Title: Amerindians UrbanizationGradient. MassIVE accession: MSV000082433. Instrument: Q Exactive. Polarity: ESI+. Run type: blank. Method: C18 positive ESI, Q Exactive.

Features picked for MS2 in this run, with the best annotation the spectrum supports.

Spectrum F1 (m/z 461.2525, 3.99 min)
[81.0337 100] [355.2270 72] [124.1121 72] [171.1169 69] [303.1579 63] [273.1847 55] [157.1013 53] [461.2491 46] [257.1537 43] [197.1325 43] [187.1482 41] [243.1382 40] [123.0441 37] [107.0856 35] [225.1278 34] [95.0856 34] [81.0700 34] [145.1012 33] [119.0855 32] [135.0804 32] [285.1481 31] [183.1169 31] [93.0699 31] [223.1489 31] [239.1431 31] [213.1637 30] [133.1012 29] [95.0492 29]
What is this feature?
Likely formula C26H36O7 ([M+H]+, ion C26H37O7+). Estimated probability 0.92.
Annotated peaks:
- 461.2491: C26H37O7+ (precursor)
- 355.2270: C23H31O3+
- 303.1579: C18H23O4+
- 285.1481: C18H21O3+
- 273.1847: C18H25O2+
- 257.1537: C17H21O2+
- 243.1382: C16H19O2+
- 239.1431: C17H19O+
- 225.1278: C16H17O+
- 223.1489: C17H19+
- 213.1637: C16H21+
- 197.1325: C15H17+
- 187.1482: C14H19+
- 183.1169: C14H15+
- 171.1169: C13H15+
- 157.1013: C12H13+
- 145.1012: C11H13+
- 135.0804: C9H11O+
- 123.0441: C7H7O2+
- 119.0855: C9H11+
- 107.0856: C8H11+
- 95.0856: C7H11+
- 95.0492: C6H7O+
- 93.0699: C7H9+
- 81.0700: C6H9+
- 81.0337: C5H5O+

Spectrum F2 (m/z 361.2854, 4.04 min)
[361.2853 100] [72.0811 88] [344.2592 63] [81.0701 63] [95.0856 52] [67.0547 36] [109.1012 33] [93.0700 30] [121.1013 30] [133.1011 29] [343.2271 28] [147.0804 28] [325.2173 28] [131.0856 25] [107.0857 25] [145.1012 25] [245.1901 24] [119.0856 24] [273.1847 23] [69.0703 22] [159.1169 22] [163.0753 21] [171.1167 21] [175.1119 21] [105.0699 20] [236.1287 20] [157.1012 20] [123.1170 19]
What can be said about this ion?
Ion formula probably C22H37N2O2+. This ion alone may not settle the call. Estimated probability 0.67.
Annotated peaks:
- 361.2853: C22H37N2O2+ (precursor)
- 344.2592: C22H34NO2+ (NH3 lost)
- 273.1847: C18H25O2+ (C4H12N2 lost)
- 245.1901: C17H25O+
- 175.1119: C12H15O+
- 171.1167: C13H15+
- 163.0753: C10H11O2+
- 159.1169: C12H15+
- 157.1012: C12H13+
- 147.0804: C10H11O+
- 145.1012: C11H13+
- 131.0856: C10H11+
- 123.1170: C9H15+
- 119.0856: C9H11+
- 109.1012: C8H13+
- 107.0857: C8H11+
- 105.0699: C8H9+
- 95.0856: C7H11+
- 93.0700: C7H9+
- 81.0701: C6H9+
- 72.0811: C4H10N+
- 69.0703: C5H9+
- 67.0547: C5H7+

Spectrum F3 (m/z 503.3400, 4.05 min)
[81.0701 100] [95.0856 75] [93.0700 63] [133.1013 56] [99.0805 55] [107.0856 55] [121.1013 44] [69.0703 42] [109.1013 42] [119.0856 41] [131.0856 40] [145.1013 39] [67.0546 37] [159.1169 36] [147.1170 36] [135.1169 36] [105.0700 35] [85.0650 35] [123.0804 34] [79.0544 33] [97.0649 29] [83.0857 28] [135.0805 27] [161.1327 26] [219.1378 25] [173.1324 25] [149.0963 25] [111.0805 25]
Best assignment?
Ion formula C30H47O6+; adduct and structure open. Estimated probability 0.99.
Annotated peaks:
- 219.1378: C14H19O2+
- 173.1324: C13H17+
- 161.1327: C12H17+
- 159.1169: C12H15+
- 149.0963: C10H13O+
- 147.1170: C11H15+
- 145.1013: C11H13+
- 135.1169: C10H15+
- 135.0805: C9H11O+
- 131.0856: C10H11+
- 123.0804: C8H11O+
- 119.0856: C9H11+
- 111.0805: C7H11O+
- 109.1013: C8H13+
- 107.0856: C8H11+
- 105.0700: C8H9+
- 99.0805: C6H11O+
- 97.0649: C6H9O+
- 95.0856: C7H11+
- 93.0700: C7H9+
- 85.0650: C5H9O+
- 83.0857: C6H11+
- 81.0701: C6H9+
- 79.0544: C6H7+
- 69.0703: C5H9+
- 67.0546: C5H7+

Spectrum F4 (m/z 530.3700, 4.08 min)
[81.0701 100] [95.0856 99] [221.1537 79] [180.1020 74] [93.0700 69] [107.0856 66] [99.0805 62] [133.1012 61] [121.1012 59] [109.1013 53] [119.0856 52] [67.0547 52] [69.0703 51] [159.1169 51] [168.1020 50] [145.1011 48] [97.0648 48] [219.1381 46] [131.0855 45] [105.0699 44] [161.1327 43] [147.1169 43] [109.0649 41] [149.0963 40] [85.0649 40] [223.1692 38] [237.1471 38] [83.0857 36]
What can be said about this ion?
Ion formula probably C28H52NO8+. Estimated probability 0.59.
Annotated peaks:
- 223.1692: C14H23O2+
- 221.1537: C14H21O2+
- 219.1381: C14H19O2+
- 180.1020: C10H14NO2+
- 168.1020: C9H14NO2+
- 161.1327: C12H17+
- 159.1169: C12H15+
- 149.0963: C10H13O+
- 147.1169: C11H15+
- 145.1011: C11H13+
- 131.0855: C10H11+
- 119.0856: C9H11+
- 109.1013: C8H13+
- 109.0649: C7H9O+
- 107.0856: C8H11+
- 105.0699: C8H9+
- 99.0805: C6H11O+
- 97.0648: C6H9O+
- 95.0856: C7H11+
- 93.0700: C7H9+
- 85.0649: C5H9O+
- 83.0857: C6H11+
- 81.0701: C6H9+
- 69.0703: C5H9+
- 67.0547: C5H7+

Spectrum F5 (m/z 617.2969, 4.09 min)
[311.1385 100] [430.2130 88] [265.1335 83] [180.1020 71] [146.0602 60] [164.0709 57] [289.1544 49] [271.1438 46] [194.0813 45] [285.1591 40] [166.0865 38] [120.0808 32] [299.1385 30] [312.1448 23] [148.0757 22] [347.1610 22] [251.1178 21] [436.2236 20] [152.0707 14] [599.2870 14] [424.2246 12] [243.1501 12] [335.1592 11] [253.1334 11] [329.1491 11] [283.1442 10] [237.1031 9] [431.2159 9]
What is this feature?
Likely formula C34H40N4O7 ([M+H]+, ion C34H41N4O7+). Estimated probability 0.96.
Chance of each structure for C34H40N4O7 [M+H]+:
- C=CC1=C(C)C(Cc2[nH]c(C3c4[nH]c(Cc5[nH]c(C=O)c(C)c5CC)c(C)c4C(O)C3C(=O)O)c(CCC(=O)O)c2C)NC1=O (in silico): 11%
- not listed: 89%
Annotated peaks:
- 599.2870: C34H39N4O6+ (H2O lost)
- 436.2236: C25H30N3O4+
- 430.2130: C26H28N3O3+
- 424.2246: C24H30N3O4+
- 347.1610: C18H23N2O5+
- 335.1592: C17H23N2O5+
- 329.1491: C18H21N2O4+
- 311.1385: C18H19N2O3+
- 299.1385: C17H19N2O3+
- 289.1544: C16H21N2O3+
- 285.1591: C17H21N2O2+
- 283.1442: C17H19N2O2+
- 271.1438: C16H19N2O2+
- 265.1335: C17H17N2O+
- 253.1334: C16H17N2O+
- 251.1178: C16H15N2O+
- 243.1501: C15H19N2O+
- 237.1031: C15H13N2O+
- 194.0813: C10H12NO3+
- 180.1020: C10H14NO2+
- 166.0865: C9H12NO2+
- 164.0709: C9H10NO2+
- 152.0707: C8H10NO2+
- 148.0757: C9H10NO+
- 146.0602: C9H8NO+
- 120.0808: C8H10N+

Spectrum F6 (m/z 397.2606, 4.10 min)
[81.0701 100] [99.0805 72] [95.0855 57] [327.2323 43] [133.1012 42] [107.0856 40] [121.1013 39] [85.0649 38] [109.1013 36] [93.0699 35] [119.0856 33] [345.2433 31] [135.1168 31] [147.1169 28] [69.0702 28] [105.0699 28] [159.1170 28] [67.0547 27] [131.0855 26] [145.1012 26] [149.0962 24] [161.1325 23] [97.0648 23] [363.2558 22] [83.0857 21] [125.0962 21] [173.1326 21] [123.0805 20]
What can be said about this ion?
Ion formula C22H37O6+; adduct and structure open. Estimated probability 0.97.
Annotated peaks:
- 173.1326: C13H17+
- 161.1325: C12H17+
- 159.1170: C12H15+
- 149.0962: C10H13O+
- 147.1169: C11H15+
- 145.1012: C11H13+
- 135.1168: C10H15+
- 131.0855: C10H11+
- 125.0962: C8H13O+
- 123.0805: C8H11O+
- 119.0856: C9H11+
- 109.1013: C8H13+
- 107.0856: C8H11+
- 105.0699: C8H9+
- 99.0805: C6H11O+
- 97.0648: C6H9O+
- 95.0855: C7H11+
- 93.0699: C7H9+
- 85.0649: C5H9O+
- 83.0857: C6H11+
- 81.0701: C6H9+
- 69.0702: C5H9+
- 67.0547: C5H7+

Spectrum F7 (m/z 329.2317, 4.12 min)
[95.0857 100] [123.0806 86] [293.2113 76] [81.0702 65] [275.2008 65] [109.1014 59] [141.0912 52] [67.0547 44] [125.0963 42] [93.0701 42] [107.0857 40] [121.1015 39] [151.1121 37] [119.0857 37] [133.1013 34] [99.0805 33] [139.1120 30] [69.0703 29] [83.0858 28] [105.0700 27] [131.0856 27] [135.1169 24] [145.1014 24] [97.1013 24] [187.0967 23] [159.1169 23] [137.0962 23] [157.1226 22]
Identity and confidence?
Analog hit: FA 18:1;O2 | [M+H]+ | delta +13.9793 | +O -H2. (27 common, 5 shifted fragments) Likely C18H32O5, observed as [M+H]+. Treat the relationship as a lead only.
Annotated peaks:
- 293.2113: C18H29O3+ (2 H2O lost)
- 275.2008: C18H27O2+ (3 H2O lost)
- 159.1169: C12H15+
- 151.1121: C10H15O+
- 145.1014: C11H13+
- 139.1120: C9H15O+
- 137.0962: C9H13O+
- 135.1169: C10H15+
- 131.0856: C10H11+
- 125.0963: C8H13O+
- 123.0806: C8H11O+
- 119.0857: C9H11+
- 109.1014: C8H13+
- 107.0857: C8H11+
- 105.0700: C8H9+
- 97.1013: C7H13+
- 95.0857: C7H11+
- 93.0701: C7H9+
- 83.0858: C6H11+
- 81.0702: C6H9+
- 69.0703: C5H9+
- 67.0547: C5H7+

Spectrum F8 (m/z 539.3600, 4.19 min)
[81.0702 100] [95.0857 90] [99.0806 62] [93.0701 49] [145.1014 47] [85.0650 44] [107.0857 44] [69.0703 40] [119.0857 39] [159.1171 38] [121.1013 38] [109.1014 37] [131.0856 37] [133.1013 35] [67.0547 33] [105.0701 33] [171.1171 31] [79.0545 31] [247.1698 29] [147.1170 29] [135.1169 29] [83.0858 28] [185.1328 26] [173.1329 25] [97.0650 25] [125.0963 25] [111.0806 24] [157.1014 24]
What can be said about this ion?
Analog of Gymnemagenin (CC1(C)CC2C3=CCC4C5(C)CCC(O)C(C)(CO)C5CCC4(C)C3(C)CC(O)C2(CO)C(O)C1O); mass difference +31.9898, +O2. 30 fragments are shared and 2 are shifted. That gives C30H50O8 ([M+H]+). The link is tentative.
Annotated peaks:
- 185.1328: C14H17+
- 173.1329: C13H17+
- 171.1171: C13H15+
- 159.1171: C12H15+
- 157.1014: C12H13+
- 147.1170: C11H15+
- 145.1014: C11H13+
- 135.1169: C10H15+
- 131.0856: C10H11+
- 119.0857: C9H11+
- 111.0806: C7H11O+
- 109.1014: C8H13+
- 107.0857: C8H11+
- 105.0701: C8H9+
- 95.0857: C7H11+
- 93.0701: C7H9+
- 81.0702: C6H9+
- 79.0545: C6H7+
- 69.0703: C5H9+
- 67.0547: C5H7+

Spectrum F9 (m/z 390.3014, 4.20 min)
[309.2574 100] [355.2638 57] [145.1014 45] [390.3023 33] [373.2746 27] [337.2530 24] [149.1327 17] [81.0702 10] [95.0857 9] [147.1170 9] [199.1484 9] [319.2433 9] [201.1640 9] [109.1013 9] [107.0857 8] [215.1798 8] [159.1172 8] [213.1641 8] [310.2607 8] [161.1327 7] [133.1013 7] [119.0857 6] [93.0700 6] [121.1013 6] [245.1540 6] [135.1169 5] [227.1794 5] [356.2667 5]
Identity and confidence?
Ion formula C24H40NO3+; adduct and structure open. Class: Steroids and steroid derivatives. Estimated probability 0.98.
Chance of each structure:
- CC(CCC(=O)O)C1CCC2C3=CCC4CCCCC4(C)C3CC(=O)C21C as [M+NH4]+ (in silico): 7%
- CC(CCC(=O)O)C1CCC2C3CCC4CC(N)CCC4(C)C3CC(=O)C12C as [M+H]+ (in silico): 3%
- not listed: 90%
Annotated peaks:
- 390.3023: C24H40NO3+ (precursor)
- 373.2746: C24H37O3+ (NH3 lost)
- 355.2638: C24H35O2+ (H2O + NH3 lost)
- 337.2530: C24H33O+ (2 H2O + NH3 lost)
- 319.2433: C24H31+ (H9NO3 lost)
- 309.2574: C23H33+ (CH7NO3 lost)
- 245.1540: C16H21O2+
- 227.1794: C17H23+
- 215.1798: C16H23+
- 213.1641: C16H21+
- 201.1640: C15H21+
- 199.1484: C15H19+
- 161.1327: C12H17+
- 159.1172: C12H15+
- 149.1327: C11H17+
- 147.1170: C11H15+
- 145.1014: C11H13+
- 135.1169: C10H15+
- 119.0857: C9H11+
- 109.1013: C8H13+
- 107.0857: C8H11+
- 95.0857: C7H11+
- 93.0700: C7H9+
- 81.0702: C6H9+

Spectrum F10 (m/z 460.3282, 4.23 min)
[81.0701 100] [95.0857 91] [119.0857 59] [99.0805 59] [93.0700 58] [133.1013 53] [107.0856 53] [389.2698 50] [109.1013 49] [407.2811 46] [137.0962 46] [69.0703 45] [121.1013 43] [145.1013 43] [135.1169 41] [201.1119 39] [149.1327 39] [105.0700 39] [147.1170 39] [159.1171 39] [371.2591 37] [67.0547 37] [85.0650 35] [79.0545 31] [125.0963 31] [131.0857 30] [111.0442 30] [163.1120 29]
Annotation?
Likely formula C24H42O7 ([M+NH4]+, ion C24H46NO7+). Estimated probability 0.96.
Annotated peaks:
- 407.2811: C24H39O5+ (2 H2O + NH3 lost)
- 389.2698: C24H37O4+ (H9NO3 lost)
- 371.2591: C24H35O3+ (H11NO4 lost)
- 201.1119: C10H17O4+
- 163.1120: C11H15O+
- 159.1171: C12H15+
- 149.1327: C11H17+
- 147.1170: C11H15+
- 145.1013: C11H13+
- 137.0962: C9H13O+
- 135.1169: C10H15+
- 131.0857: C10H11+
- 125.0963: C8H13O+
- 119.0857: C9H11+
- 111.0442: C6H7O2+
- 109.1013: C8H13+
- 107.0856: C8H11+
- 105.0700: C8H9+
- 99.0805: C6H11O+
- 95.0857: C7H11+
- 93.0700: C7H9+
- 85.0650: C5H9O+
- 81.0701: C6H9+
- 79.0545: C6H7+
- 69.0703: C5H9+
- 67.0547: C5H7+

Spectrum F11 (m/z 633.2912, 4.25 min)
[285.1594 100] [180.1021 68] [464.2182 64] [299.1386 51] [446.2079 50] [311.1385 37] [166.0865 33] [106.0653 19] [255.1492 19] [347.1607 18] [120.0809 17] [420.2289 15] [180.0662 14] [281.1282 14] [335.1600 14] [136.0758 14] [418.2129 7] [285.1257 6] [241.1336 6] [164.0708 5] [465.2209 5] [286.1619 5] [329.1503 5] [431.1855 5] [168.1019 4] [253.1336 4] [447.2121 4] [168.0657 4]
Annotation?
Ion formula C34H41N4O8+; adduct and structure open. Class: Tetrapyrroles and derivatives. Estimated probability 0.92.
Annotated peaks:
- 464.2182: C26H30N3O5+
- 446.2079: C26H28N3O4+
- 431.1855: C27H27O5+
- 420.2289: C25H30N3O3+
- 418.2129: C25H28N3O3+
- 347.1607: C18H23N2O5+
- 335.1600: C17H23N2O5+
- 329.1503: C18H21N2O4+
- 311.1385: C18H19N2O3+
- 299.1386: C17H19N2O3+
- 285.1594: C17H21N2O2+
- 281.1282: C17H17N2O2+
- 255.1492: C16H19N2O+
- 253.1336: C16H17N2O+
- 241.1336: C15H17N2O+
- 180.1021: C10H14NO2+
- 180.0662: C9H10NO3+
- 168.1019: C9H14NO2+
- 166.0865: C9H12NO2+
- 164.0708: C9H10NO2+
- 136.0758: C8H10NO+
- 120.0809: C8H10N+
- 106.0653: C7H8N+

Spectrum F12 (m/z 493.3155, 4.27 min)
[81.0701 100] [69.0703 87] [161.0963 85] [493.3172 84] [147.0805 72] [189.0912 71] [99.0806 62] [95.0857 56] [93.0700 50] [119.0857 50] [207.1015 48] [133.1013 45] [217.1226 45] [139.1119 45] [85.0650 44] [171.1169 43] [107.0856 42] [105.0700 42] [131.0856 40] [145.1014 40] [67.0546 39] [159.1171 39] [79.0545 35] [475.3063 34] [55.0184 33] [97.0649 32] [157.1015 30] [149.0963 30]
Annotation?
Likely formula C28H44O7 ([M+H]+, ion C28H45O7+). Estimated probability 0.71.
Annotated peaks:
- 493.3172: C28H45O7+ (precursor)
- 475.3063: C28H43O6+ (H2O lost)
- 217.1226: C14H17O2+
- 207.1015: C12H15O3+
- 189.0912: C12H13O2+
- 171.1169: C13H15+
- 161.0963: C11H13O+
- 159.1171: C12H15+
- 157.1015: C12H13+
- 149.0963: C10H13O+
- 147.0805: C10H11O+
- 145.1014: C11H13+
- 139.1119: C9H15O+
- 131.0856: C10H11+
- 119.0857: C9H11+
- 107.0856: C8H11+
- 105.0700: C8H9+
- 99.0806: C6H11O+
- 97.0649: C6H9O+
- 95.0857: C7H11+
- 93.0700: C7H9+
- 85.0650: C5H9O+
- 81.0701: C6H9+
- 79.0545: C6H7+
- 69.0703: C5H9+
- 67.0546: C5H7+
- 55.0184: C3H3O+

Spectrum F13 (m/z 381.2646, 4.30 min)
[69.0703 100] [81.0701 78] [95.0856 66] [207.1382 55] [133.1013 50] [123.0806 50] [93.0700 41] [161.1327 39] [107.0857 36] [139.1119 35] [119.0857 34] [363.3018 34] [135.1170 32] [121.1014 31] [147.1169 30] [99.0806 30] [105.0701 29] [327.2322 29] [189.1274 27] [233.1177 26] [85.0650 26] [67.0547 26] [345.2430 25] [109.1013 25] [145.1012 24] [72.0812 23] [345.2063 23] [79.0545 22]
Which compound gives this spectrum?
Ion formula C22H37O5+; adduct and structure open. Estimated probability 1.00.
Annotated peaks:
- 345.2430: C22H33O3+ (2 H2O lost)
- 327.2322: C22H31O2+ (3 H2O lost)
- 207.1382: C13H19O2+
- 189.1274: C13H17O+
- 161.1327: C12H17+
- 147.1169: C11H15+
- 145.1012: C11H13+
- 139.1119: C9H15O+
- 135.1170: C10H15+
- 123.0806: C8H11O+
- 119.0857: C9H11+
- 109.1013: C8H13+
- 107.0857: C8H11+
- 105.0701: C8H9+
- 99.0806: C6H11O+
- 95.0856: C7H11+
- 93.0700: C7H9+
- 85.0650: C5H9O+
- 81.0701: C6H9+
- 79.0545: C6H7+
- 69.0703: C5H9+
- 67.0547: C5H7+

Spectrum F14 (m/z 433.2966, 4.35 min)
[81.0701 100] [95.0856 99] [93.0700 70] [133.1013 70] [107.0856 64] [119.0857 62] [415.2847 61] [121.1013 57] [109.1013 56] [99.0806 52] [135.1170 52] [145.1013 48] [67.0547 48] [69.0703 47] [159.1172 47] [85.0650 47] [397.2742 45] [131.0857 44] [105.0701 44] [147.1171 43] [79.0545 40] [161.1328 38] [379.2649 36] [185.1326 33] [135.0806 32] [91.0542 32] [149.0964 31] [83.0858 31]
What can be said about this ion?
Ion formula C26H41O5+; adduct and structure open. Estimated probability 1.00.
Annotated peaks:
- 415.2847: C26H39O4+ (H2O lost)
- 397.2742: C26H37O3+ (2 H2O lost)
- 379.2649: C26H35O2+ (3 H2O lost)
- 185.1326: C14H17+
- 161.1328: C12H17+
- 159.1172: C12H15+
- 149.0964: C10H13O+
- 147.1171: C11H15+
- 145.1013: C11H13+
- 135.1170: C10H15+
- 135.0806: C9H11O+
- 131.0857: C10H11+
- 119.0857: C9H11+
- 109.1013: C8H13+
- 107.0856: C8H11+
- 105.0701: C8H9+
- 99.0806: C6H11O+
- 95.0856: C7H11+
- 93.0700: C7H9+
- 91.0542: C7H7+
- 85.0650: C5H9O+
- 83.0858: C6H11+
- 81.0701: C6H9+
- 79.0545: C6H7+
- 69.0703: C5H9+
- 67.0547: C5H7+

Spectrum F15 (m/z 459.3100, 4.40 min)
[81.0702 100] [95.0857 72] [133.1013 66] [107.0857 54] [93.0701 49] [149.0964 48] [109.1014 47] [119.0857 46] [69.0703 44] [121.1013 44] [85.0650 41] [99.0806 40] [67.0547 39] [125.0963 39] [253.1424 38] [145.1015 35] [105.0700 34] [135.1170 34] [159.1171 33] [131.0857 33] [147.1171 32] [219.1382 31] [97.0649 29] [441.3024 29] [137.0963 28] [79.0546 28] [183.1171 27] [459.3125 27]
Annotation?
Ion formula C28H43O5+; adduct and structure open. Estimated probability 0.99.
Annotated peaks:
- 459.3125: C28H43O5+ (precursor)
- 441.3024: C28H41O4+ (H2O lost)
- 253.1424: C14H21O4+
- 219.1382: C14H19O2+
- 183.1171: C14H15+
- 159.1171: C12H15+
- 149.0964: C10H13O+
- 147.1171: C11H15+
- 145.1015: C11H13+
- 137.0963: C9H13O+
- 135.1170: C10H15+
- 131.0857: C10H11+
- 125.0963: C8H13O+
- 119.0857: C9H11+
- 109.1014: C8H13+
- 107.0857: C8H11+
- 105.0700: C8H9+
- 99.0806: C6H11O+
- 97.0649: C6H9O+
- 95.0857: C7H11+
- 93.0701: C7H9+
- 85.0650: C5H9O+
- 81.0702: C6H9+
- 79.0546: C6H7+
- 69.0703: C5H9+
- 67.0547: C5H7+

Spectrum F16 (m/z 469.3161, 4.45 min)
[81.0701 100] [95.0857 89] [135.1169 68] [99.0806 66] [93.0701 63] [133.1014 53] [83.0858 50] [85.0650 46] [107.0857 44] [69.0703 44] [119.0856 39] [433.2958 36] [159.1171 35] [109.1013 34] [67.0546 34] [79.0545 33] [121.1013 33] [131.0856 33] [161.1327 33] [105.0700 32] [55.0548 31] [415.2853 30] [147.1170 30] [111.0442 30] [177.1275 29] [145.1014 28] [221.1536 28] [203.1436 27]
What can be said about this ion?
Ion formula probably C26H45O7+. This ion alone may not settle the call. Estimated probability 0.78.
Annotated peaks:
- 433.2958: C26H41O5+ (2 H2O lost)
- 415.2853: C26H39O4+ (3 H2O lost)
- 221.1536: C14H21O2+
- 203.1436: C14H19O+
- 177.1275: C12H17O+
- 161.1327: C12H17+
- 159.1171: C12H15+
- 147.1170: C11H15+
- 145.1014: C11H13+
- 135.1169: C10H15+
- 131.0856: C10H11+
- 119.0856: C9H11+
- 111.0442: C6H7O2+
- 109.1013: C8H13+
- 107.0857: C8H11+
- 105.0700: C8H9+
- 99.0806: C6H11O+
- 95.0857: C7H11+
- 93.0701: C7H9+
- 85.0650: C5H9O+
- 83.0858: C6H11+
- 81.0701: C6H9+
- 79.0545: C6H7+
- 69.0703: C5H9+
- 67.0546: C5H7+
- 55.0548: C4H7+

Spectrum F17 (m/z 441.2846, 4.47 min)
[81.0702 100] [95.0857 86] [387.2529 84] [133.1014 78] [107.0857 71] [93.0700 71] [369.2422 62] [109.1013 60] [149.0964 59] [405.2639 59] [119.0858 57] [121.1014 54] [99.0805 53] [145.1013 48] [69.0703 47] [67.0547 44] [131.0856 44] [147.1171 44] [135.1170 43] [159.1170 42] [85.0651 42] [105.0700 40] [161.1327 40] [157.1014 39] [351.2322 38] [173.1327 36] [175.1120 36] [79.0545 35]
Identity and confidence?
Likely formula C24H40O7 ([M+H]+, ion C24H41O7+). Estimated probability 0.90.
Annotated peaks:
- 405.2639: C24H37O5+ (2 H2O lost)
- 387.2529: C24H35O4+ (3 H2O lost)
- 369.2422: C24H33O3+ (H8O4 lost)
- 351.2322: C24H31O2+ (H10O5 lost)
- 175.1120: C12H15O+
- 173.1327: C13H17+
- 161.1327: C12H17+
- 159.1170: C12H15+
- 157.1014: C12H13+
- 149.0964: C10H13O+
- 147.1171: C11H15+
- 145.1013: C11H13+
- 135.1170: C10H15+
- 131.0856: C10H11+
- 119.0858: C9H11+
- 109.1013: C8H13+
- 107.0857: C8H11+
- 105.0700: C8H9+
- 99.0805: C6H11O+
- 95.0857: C7H11+
- 93.0700: C7H9+
- 85.0651: C5H9O+
- 81.0702: C6H9+
- 79.0545: C6H7+
- 69.0703: C5H9+
- 67.0547: C5H7+

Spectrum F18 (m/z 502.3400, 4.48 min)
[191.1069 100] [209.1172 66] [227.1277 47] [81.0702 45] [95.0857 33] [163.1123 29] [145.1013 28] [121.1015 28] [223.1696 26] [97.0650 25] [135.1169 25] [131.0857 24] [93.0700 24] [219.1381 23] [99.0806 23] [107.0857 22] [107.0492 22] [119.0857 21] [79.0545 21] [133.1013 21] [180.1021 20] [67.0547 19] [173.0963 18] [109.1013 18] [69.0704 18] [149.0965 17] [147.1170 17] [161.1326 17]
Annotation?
Ion formula C26H48NO8+; adduct and structure open. Estimated probability 0.99.
Annotated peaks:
- 227.1277: C12H19O4+
- 223.1696: C14H23O2+
- 219.1381: C14H19O2+
- 209.1172: C12H17O3+
- 191.1069: C12H15O2+
- 180.1021: C10H14NO2+
- 173.0963: C12H13O+
- 163.1123: C11H15O+
- 161.1326: C12H17+
- 149.0965: C10H13O+
- 147.1170: C11H15+
- 145.1013: C11H13+
- 135.1169: C10H15+
- 131.0857: C10H11+
- 119.0857: C9H11+
- 109.1013: C8H13+
- 107.0857: C8H11+
- 107.0492: C7H7O+
- 99.0806: C6H11O+
- 97.0650: C6H9O+
- 95.0857: C7H11+
- 93.0700: C7H9+
- 81.0702: C6H9+
- 79.0545: C6H7+
- 69.0704: C5H9+
- 67.0547: C5H7+

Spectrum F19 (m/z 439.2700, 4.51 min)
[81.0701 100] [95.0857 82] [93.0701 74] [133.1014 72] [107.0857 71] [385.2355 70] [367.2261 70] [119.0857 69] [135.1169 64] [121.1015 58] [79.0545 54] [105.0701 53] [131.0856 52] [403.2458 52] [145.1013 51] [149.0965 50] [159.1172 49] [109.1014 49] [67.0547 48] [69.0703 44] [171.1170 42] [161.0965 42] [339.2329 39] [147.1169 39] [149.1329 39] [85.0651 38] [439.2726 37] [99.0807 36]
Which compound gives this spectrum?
Ion formula probably C24H39O7+. This ion alone may not settle the call. Estimated probability 0.80.
Annotated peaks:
- 439.2726: C24H39O7+ (precursor)
- 403.2458: C24H35O5+ (2 H2O lost)
- 385.2355: C24H33O4+ (3 H2O lost)
- 367.2261: C24H31O3+ (H8O4 lost)
- 339.2329: C23H31O2+
- 171.1170: C13H15+
- 161.0965: C11H13O+
- 159.1172: C12H15+
- 149.1329: C11H17+
- 149.0965: C10H13O+
- 147.1169: C11H15+
- 145.1013: C11H13+
- 135.1169: C10H15+
- 131.0856: C10H11+
- 119.0857: C9H11+
- 109.1014: C8H13+
- 107.0857: C8H11+
- 105.0701: C8H9+
- 99.0807: C6H11O+
- 95.0857: C7H11+
- 93.0701: C7H9+
- 85.0651: C5H9O+
- 81.0701: C6H9+
- 79.0545: C6H7+
- 69.0703: C5H9+
- 67.0547: C5H7+

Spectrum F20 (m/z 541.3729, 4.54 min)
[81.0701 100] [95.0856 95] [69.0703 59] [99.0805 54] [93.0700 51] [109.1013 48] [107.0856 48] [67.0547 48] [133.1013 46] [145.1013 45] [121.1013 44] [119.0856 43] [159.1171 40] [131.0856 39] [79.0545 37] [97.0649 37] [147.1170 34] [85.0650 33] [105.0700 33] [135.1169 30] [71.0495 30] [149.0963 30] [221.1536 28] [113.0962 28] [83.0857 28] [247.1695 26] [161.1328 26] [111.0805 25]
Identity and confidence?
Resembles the [M+H]+ spectrum of 2alpha,3beta,12alpha,21,24(R),25-Hexahydroxylanost-8-ene (CC(C)(O)C(O)CCC(CO)C1CCC2(C)C3=C(CC(O)C12C)C1(C)CC(O)C(O)C(C)(C)C1CC3, m/z 509.3837); the precursor differs by +O2. (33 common, 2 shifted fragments) Ion C30H53O8+, neutral C30H52O8. The scaffold is a hypothesis.
Annotated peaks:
- 161.1328: C12H17+
- 159.1171: C12H15+
- 147.1170: C11H15+
- 145.1013: C11H13+
- 135.1169: C10H15+
- 131.0856: C10H11+
- 119.0856: C9H11+
- 113.0962: C7H13O+
- 111.0805: C7H11O+
- 109.1013: C8H13+
- 107.0856: C8H11+
- 105.0700: C8H9+
- 95.0856: C7H11+
- 93.0700: C7H9+
- 85.0650: C5H9O+
- 83.0857: C6H11+
- 81.0701: C6H9+
- 79.0545: C6H7+
- 71.0495: C4H7O+
- 69.0703: C5H9+
- 67.0547: C5H7+
